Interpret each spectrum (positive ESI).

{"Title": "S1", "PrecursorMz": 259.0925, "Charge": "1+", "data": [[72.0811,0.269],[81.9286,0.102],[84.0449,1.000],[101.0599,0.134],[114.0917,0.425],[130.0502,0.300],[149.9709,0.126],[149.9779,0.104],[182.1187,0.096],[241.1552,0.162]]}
Ion formula probably C10H15N2O6+. Class: Carboxylic acids and derivatives. (p = 0.78). Observed at 359 s. Energy setting: 35.
Structure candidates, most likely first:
- Pyroglutamic acid, O=C1CCC(C(=O)O)N1 as [2M+H]+: 25%
- .gamma.-Glutamyl-L-glutamic Acid, NC(CCC(=O)NC(CCC(=O)O)C(=O)O)C(=O)O as [M+H-H2O]+: 12%
- PyroGlu-Glu, O=C(O)CCC(NC(=O)C1CCC(=O)N1)C(=O)O as [M+H]+: 10%
- O=C(O)CCC1N=C(O)C(CCC(=O)O)N=C1O as [M+H]+: 6%
- other: 47%
Annotated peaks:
- 130.0502 C5H8NO3+
- 114.0917 C6H12NO+
- 101.0599 C5H9O2+
- 84.0449 C4H6NO+
- 72.0811 C4H10N+

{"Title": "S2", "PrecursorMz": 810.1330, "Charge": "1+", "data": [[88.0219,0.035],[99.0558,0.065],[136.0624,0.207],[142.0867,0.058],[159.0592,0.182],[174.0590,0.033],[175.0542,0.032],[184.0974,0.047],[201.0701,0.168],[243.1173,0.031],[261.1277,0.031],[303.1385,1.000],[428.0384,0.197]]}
Neutral formula C23H38N7O17P3S ([M+H]+); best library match Acetyl-CoA, SMILES CC(=O)SCCNC(=O)CCNC(=O)C(O)C(C)(C)COP(=O)(O)OP(=O)(O)OCC1OC(n2cnc3c(N)ncnc32)C(O)C1OP(=O)(O)O. Observed at 359 s. Energy setting: 35.
Annotated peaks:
- 159.0592 C6H11N2OS+
- 136.0624 C5H6N5+ protonated adenine

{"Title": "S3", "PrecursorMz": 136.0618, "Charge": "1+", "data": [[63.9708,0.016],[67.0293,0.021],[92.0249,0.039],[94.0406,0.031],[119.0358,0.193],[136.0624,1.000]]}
The ion is C5H6N5+. Possibly formed in the source. (p = 1.00). Observed at 359 s. Energy setting: 35.
Annotated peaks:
- 136.0624 precursor
- 119.0358 C5H3N4+ (NH3 lost)
- 94.0406 C4H4N3+ (CH2N2 lost)
- 92.0249 C4H2N3+ (CH4N2 lost)
- 67.0293 C3H3N2+ (C2H3N3 lost)

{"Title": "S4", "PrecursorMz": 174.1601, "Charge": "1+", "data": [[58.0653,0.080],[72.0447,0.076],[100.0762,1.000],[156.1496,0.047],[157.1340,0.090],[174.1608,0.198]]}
The ion is C8H20N3O+. (p = 1.00). Observed at 359 s. Energy setting: 35.
Annotated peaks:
- 174.1608 precursor
- 157.1340 C8H17N2O+ (NH3 lost)
- 156.1496 C8H18N3+ (H2O lost)
- 100.0762 C5H10NO+ (C3H10N2 lost)
- 72.0447 C3H6NO+
- 58.0653 C3H8N+

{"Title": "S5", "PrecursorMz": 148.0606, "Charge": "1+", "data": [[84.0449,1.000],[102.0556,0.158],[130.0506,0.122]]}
glutamic acid, NC(CCC(=O)O)C(=O)O; C5H9NO4, [M+H]+. No standard was run. (p = 0.94). Observed at 361 s. Energy setting: 35.
Structure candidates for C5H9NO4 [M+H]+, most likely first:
- glutamic acid, NC(CCC(=O)O)C(=O)O: 94%
- other: 6%
Annotated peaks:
- 130.0506 C5H8NO3+ (H2O lost)
- 102.0556 C4H8NO2+ (CH2O2 lost)
- 84.0449 C4H6NO+ (CH2O2 + H2O lost)

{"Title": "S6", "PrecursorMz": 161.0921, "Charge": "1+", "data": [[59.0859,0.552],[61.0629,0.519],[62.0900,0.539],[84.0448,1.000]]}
The ion is C6H13N2O3+. (p = 0.93). Observed at 362 s. Energy setting: 35.
Structure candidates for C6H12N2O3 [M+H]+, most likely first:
- N5-methylglutamine, CNC(=O)CCC(N)C(=O)O: 10%
- other: 90%
Annotated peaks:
- 84.0448 C4H6NO+ (C2H7NO2 lost)
- 59.0859 C4H11+

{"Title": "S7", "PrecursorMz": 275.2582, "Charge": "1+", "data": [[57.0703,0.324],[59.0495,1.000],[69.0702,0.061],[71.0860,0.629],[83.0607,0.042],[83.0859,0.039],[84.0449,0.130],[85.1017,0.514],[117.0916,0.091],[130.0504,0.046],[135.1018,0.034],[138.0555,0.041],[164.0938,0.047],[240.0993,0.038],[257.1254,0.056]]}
C16H35O3+; most likely C16H34O3 as [M+H]+. No structure assigned. (p = 0.97). Observed at 362 s. Energy setting: 35.
Structure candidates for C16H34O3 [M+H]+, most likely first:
- 1-(1-decoxypropan-2-yloxy)propan-2-ol, CCCCCCCCCCOCC(C)OCC(C)O: 11%
- CC(C)CCCC(C)CCOCC(C)OCC(C)O (in silico): 8%
- other: 81%
Annotated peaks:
- 117.0916 C6H13O2+
- 85.1017 C6H13+
- 71.0860 C5H11+
- 69.0702 C5H9+
- 59.0495 C3H7O+
- 57.0703 C4H9+

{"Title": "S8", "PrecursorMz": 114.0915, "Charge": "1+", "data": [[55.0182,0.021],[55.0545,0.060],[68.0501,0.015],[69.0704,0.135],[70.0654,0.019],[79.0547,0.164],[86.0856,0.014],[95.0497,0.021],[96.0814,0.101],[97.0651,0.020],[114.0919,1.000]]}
The ion is C6H12NO+. Possibly formed in the source. (p = 1.00). Observed at 363 s. Energy setting: 35.
Annotated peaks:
- 114.0919 precursor
- 97.0651 C6H9O+ (NH3 lost)
- 96.0814 C6H10N+ (H2O lost)
- 79.0547 C6H7+ (H2O + NH3 lost)
- 70.0654 C4H8N+ (C2H4O lost)
- 69.0704 C5H9+ (CH3NO lost)
- 68.0501 C4H6N+ (C2H6O lost)
- 55.0545 C4H7+ (C2H5NO lost)
- 55.0182 C3H3O+ (C3H9N lost)

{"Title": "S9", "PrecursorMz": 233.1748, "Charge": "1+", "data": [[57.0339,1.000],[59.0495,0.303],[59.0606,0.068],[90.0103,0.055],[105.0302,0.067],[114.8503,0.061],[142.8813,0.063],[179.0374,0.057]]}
The ion is C12H25O4+. (p = 0.99). Observed at 363 s. Energy setting: 35.
Annotated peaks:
- 59.0495 C3H7O+
- 57.0339 C3H5O+

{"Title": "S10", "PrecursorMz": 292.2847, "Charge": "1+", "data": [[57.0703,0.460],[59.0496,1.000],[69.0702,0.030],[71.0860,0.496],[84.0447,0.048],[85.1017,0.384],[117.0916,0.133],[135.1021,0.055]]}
C16H38NO3+; most likely C16H34O3 as [M+NH4]+. No structure assigned. (p = 0.95). Observed at 364 s. Energy setting: 35.
Annotated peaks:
- 135.1021 C6H15O3+
- 117.0916 C6H13O2+
- 85.1017 C6H13+
- 71.0860 C5H11+
- 59.0496 C3H7O+
- 57.0703 C4H9+

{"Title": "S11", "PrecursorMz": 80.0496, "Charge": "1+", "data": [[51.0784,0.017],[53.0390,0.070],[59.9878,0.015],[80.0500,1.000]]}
The ion is C5H6N+. (p = 1.00). Observed at 364 s. Energy setting: 35.
Annotated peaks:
- 80.0500 precursor
- 53.0390 C4H5+ (HCN lost)

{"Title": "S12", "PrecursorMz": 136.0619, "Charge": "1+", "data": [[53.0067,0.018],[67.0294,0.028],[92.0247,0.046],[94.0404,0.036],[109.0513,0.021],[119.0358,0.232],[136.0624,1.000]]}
C5H5N5, seen as [M+H]+. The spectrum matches Adenine, Nc1ncnc2[nH]cnc12 (MSI level 2). Regioisomers cannot be ruled out by MS2. Compound class: Imidazopyrimidines. Observed at 365 s. Energy setting: 35.
Annotated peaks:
- 136.0624 precursor
- 119.0358 C5H3N4+ (NH3 lost)
- 109.0513 C4H5N4+ (HCN lost)
- 94.0404 C4H4N3+ (CH2N2 lost)
- 92.0247 C4H2N3+ (CH4N2 lost)
- 67.0294 C3H3N2+ (C2H3N3 lost)

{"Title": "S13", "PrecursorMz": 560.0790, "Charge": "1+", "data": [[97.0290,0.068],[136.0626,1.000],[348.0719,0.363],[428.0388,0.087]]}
[M+H]+ of C15H23N5O14P2: Adenosine 5'-diphosphoribose, Nc1ncnc2c1ncn2C1OC(COP(=O)(O)OP(=O)(O)OCC(O)C(O)C(O)C=O)C(O)C1O, or an isomer much like it. (p = 1.00). Observed at 366 s. Energy setting: 35.
Structure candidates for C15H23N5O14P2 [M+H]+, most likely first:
- Adenosine 5'-diphosphoribose, Nc1ncnc2c1ncn2C1OC(COP(=O)(O)OP(=O)(O)OCC2OC(O)C(O)C2O)C(O)C1O: 13%
- other: 87%
Annotated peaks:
- 428.0388 C10H16N5O10P2+
- 136.0626 C5H6N5+
- 97.0290 C5H5O2+

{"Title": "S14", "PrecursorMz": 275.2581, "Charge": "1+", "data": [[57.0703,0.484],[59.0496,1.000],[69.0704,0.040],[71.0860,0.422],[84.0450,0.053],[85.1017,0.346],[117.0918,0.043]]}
C16H35O3+; most likely C16H34O3 as [M+H]+. No structure assigned. (p = 0.99). Observed at 368 s. Energy setting: 35.
Structure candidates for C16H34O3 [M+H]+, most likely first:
- 1-(1-decoxypropan-2-yloxy)propan-2-ol, CCCCCCCCCCOCC(C)OCC(C)O: 11%
- CC(C)CCCC(C)CCOCC(C)OCC(C)O (in silico): 8%
- other: 81%
Annotated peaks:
- 117.0918 C6H13O2+
- 85.1017 C6H13+
- 71.0860 C5H11+
- 59.0496 C3H7O+
- 57.0703 C4H9+

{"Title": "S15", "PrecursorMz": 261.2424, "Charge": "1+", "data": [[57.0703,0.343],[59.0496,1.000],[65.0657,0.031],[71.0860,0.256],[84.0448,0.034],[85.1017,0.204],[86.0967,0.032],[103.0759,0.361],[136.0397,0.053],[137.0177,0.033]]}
C15H33O3+; most likely C15H32O3 as [M+H]+. No structure assigned. (p = 0.96). Observed at 368 s. Energy setting: 35.
Structure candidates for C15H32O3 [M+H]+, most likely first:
- 1-[2-(2-methoxyethoxy)ethoxy]decane, CCCCCCCCCCOCCOCCOC: 45%
- other: 55%
Annotated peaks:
- 103.0759 C5H11O2+
- 85.1017 C6H13+
- 71.0860 C5H11+
- 59.0496 C3H7O+
- 57.0703 C4H9+

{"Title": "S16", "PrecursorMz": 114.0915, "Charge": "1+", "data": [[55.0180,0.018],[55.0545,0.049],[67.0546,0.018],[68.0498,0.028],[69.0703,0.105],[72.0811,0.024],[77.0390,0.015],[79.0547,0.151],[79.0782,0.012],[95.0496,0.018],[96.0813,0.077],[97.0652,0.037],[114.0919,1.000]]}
The ion is C6H12NO+. (p = 1.00). Observed at 368 s. Energy setting: 35.
Annotated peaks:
- 114.0919 precursor
- 97.0652 C6H9O+ (NH3 lost)
- 96.0813 C6H10N+ (H2O lost)
- 79.0547 C6H7+ (H2O + NH3 lost)
- 72.0811 C4H10N+ (C2H2O lost)
- 69.0703 C5H9+ (CH3NO lost)
- 68.0498 C4H6N+ (C2H6O lost)
- 67.0546 C5H7+ (CH5NO lost)
- 55.0545 C4H7+ (C2H5NO lost)
- 55.0180 C3H3O+ (C3H9N lost)

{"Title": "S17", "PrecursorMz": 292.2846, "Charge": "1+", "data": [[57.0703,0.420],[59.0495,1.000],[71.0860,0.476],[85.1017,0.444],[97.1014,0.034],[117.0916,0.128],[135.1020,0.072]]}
C16H38NO3+; most likely C16H34O3 as [M+NH4]+. No structure assigned. (p = 0.95). Observed at 369 s. Energy setting: 35.
Annotated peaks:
- 135.1020 C6H15O3+
- 117.0916 C6H13O2+
- 85.1017 C6H13+
- 71.0860 C5H11+
- 59.0495 C3H7O+
- 57.0703 C4H9+

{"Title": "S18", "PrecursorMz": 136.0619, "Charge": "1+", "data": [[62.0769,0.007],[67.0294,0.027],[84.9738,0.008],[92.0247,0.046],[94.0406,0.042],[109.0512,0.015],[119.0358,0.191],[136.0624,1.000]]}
The ion is C5H6N5+. Class: Imidazopyrimidines. (p = 1.00). Observed at 370 s. Energy setting: 35.
Annotated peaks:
- 136.0624 precursor
- 119.0358 C5H3N4+ (NH3 lost)
- 109.0512 C4H5N4+ (HCN lost)
- 94.0406 C4H4N3+ (CH2N2 lost)
- 92.0247 C4H2N3+ (CH4N2 lost)
- 67.0294 C3H3N2+ (C2H3N3 lost)

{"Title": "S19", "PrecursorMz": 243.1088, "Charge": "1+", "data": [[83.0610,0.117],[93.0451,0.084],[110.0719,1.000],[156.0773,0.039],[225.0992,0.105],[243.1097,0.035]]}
The ion is C9H15N4O4+. Class: Carboxylic acids and derivatives. (p = 1.00). Observed at 372 s. Energy setting: 35.
Annotated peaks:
- 243.1097 precursor
- 225.0992 C9H13N4O3+ (H2O lost)
- 110.0719 C5H8N3+
- 93.0451 C5H5N2+
- 83.0610 C4H7N2+

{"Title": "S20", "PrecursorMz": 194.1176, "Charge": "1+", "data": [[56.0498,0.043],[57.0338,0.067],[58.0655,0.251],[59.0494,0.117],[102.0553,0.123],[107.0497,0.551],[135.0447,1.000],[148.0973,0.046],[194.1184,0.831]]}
C11H16NO2+; most likely C11H16NO2 as [M]+. No structure assigned. (p = 0.85). Observed at 373 s. Energy setting: 35.
Structure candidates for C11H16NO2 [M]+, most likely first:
- (4-carboxyphenyl)methyl-trimethylazanium, C[N+](C)(C)Cc1ccc(C(=O)O)cc1: 55%
- (3-carboxyphenyl)methyl-trimethylazanium, C[N+](C)(C)Cc1cccc(C(=O)O)c1: 6%
- other: 39%
Annotated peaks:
- 194.1184 precursor
- 135.0447 C8H7O2+ (C3H9N lost)
- 107.0497 C7H7O+ (C4H9NO lost)
- 102.0553 C4H8NO2+ (C7H8 lost)
- 59.0494 C3H7O+
- 58.0655 C3H8N+
- 57.0338 C3H5O+
- 56.0498 C3H6N+

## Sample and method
Species: Vibrio cholerae
Instrument: Thermo Fusion Orbitrap
Method: hilic pos
Strain: N16961 background
Material: bacterial cells
Run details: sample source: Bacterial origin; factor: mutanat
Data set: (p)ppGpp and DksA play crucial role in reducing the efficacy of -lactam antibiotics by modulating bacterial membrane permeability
